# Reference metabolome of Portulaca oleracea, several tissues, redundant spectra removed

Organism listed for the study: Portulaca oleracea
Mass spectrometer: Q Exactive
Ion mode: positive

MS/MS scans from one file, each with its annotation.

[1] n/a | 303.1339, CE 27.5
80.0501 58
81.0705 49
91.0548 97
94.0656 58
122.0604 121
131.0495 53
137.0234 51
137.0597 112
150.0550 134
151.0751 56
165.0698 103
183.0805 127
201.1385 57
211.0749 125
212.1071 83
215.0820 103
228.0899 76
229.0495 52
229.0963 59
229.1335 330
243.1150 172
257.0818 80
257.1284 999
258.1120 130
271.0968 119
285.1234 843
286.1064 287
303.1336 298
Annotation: C16H19N2O4+; most likely C16H18N2O4 as [M+H]+. No structure assigned. Confidence 0.82.
Chance of each structure for C16H18N2O4 [M+H]+: CC=CC1=CN2C(=O)c3cc(OC)c(O)cc3NC(O)C2C1 (0.07); C=CC1=C(C)C(=O)NC1=CC1=C(C)C(CCC(=O)O)C(=O)N1 (0.07); C=CC1=C(C)C(=CC2=C(C)C(CCC(=O)O)C(=O)N2)NC1=O (0.05); something else (0.81)
Assigned peaks: 80.0501: C5H6N+; 81.0705: C6H9+; 91.0548: C7H7+; 94.0656: C6H8N+; 122.0604: C7H8NO+; 131.0495: C9H7O+; 137.0234: C7H5O3+; 137.0597: C8H9O2+; 150.0550: C8H8NO2+; 151.0751: C9H11O2+; 165.0698: C13H9+; 183.0805: C13H11O+; 201.1385: C13H17N2+; 211.0749: C14H11O2+ (loss of C2H8N2O2); 212.1071: C14H14NO+ (loss of C2H5NO3); 215.0820: C12H11N2O2+ (loss of C4H8O2); 229.0495: C13H9O4+ (loss of C3H10N2); 229.1335: C14H17N2O+ (loss of C2H2O3); 257.0818: C15H13O4+ (loss of CH6N2); 257.1284: C15H17N2O2+ (loss of CH2O2); 258.1120: C15H16NO3+ (loss of CH3NO); 285.1234: C16H17N2O3+ (loss of H2O); 303.1336: C16H19N2O4+ (precursor)

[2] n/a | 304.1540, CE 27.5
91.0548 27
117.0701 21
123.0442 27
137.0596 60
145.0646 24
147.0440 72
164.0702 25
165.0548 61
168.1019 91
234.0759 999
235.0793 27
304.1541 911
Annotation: Composition C17H22NO4+; not identified further. Confidence 0.99.
Assigned peaks: 137.0596: C8H9O2+; 147.0440: C9H7O2+; 165.0548: C9H9O3+; 168.1019: C9H14NO2+; 234.0759: C12H12NO4+ (loss of C5H10); 304.1541: C17H22NO4+ (precursor)

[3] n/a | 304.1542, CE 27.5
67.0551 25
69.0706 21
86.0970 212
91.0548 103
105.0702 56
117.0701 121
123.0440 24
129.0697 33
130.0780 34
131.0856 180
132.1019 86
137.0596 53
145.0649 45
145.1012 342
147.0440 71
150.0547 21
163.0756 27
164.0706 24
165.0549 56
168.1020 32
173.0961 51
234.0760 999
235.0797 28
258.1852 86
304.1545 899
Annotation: Composition C17H22NO4+; not identified further. Confidence 0.99.
Assigned peaks: 86.0970: C5H12N+; 91.0548: C7H7+; 105.0702: C8H9+; 117.0701: C9H9+; 131.0856: C10H11+; 132.1019: C6H14NO2+; 137.0596: C8H9O2+; 145.0649: C10H9O+; 145.1012: C11H13+; 147.0440: C9H7O2+; 165.0549: C9H9O3+; 173.0961: C12H13O+; 234.0760: C12H12NO4+ (loss of C5H10); 304.1545: C17H22NO4+ (precursor)

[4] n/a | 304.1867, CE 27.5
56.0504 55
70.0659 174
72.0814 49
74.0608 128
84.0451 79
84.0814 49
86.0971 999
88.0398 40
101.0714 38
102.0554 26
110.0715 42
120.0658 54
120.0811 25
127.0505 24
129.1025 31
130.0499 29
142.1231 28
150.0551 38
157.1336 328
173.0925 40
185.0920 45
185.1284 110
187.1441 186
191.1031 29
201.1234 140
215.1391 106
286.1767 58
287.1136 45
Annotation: C13H26N3O5+; most likely C13H25N3O5 as [M+H]+. No structure assigned. Class: Polypeptides. Confidence 0.97.
Chance of each structure for C13H25N3O5 [M+H]+: Ile-Ala-Thr, CCC(C)C(N)C(=O)NC(C)C(=O)NC(C(=O)O)C(C)O (0.24); Leu-Ala-Thr, CC(C)CC(N)C(=O)NC(C)C(=O)NC(C(=O)O)C(C)O (0.06); something else (0.70)
Assigned peaks: 56.0504: C3H6N+; 70.0659: C4H8N+; 72.0814: C4H10N+; 74.0608: C3H8NO+; 84.0451: C4H6NO+; 84.0814: C5H10N+; 86.0971: C5H12N+; 88.0398: C3H6NO2+; 110.0715: C5H8N3+; 120.0658: C4H10NO3+; 157.1336: C8H17N2O+; 173.0925: C7H13N2O3+; 185.0920: C8H13N2O3+; 185.1284: C9H17N2O2+; 187.1441: C9H19N2O2+; 201.1234: C9H17N2O3+; 215.1391: C10H19N2O3+ (loss of C3H7NO2); 286.1767: C13H24N3O4+ (loss of H2O)

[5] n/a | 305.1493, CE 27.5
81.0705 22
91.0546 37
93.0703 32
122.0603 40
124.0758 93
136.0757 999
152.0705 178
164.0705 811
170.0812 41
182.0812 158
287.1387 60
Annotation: Composition C16H21N2O4+; not identified further. Confidence 1.00.
Assigned peaks: 122.0603: C7H8NO+; 124.0758: C7H10NO+; 136.0757: C8H10NO+; 152.0705: C8H10NO2+; 164.0705: C9H10NO2+; 170.0812: C8H12NO3+; 182.0812: C9H12NO3+; 287.1387: C16H19N2O3+ (loss of H2O)
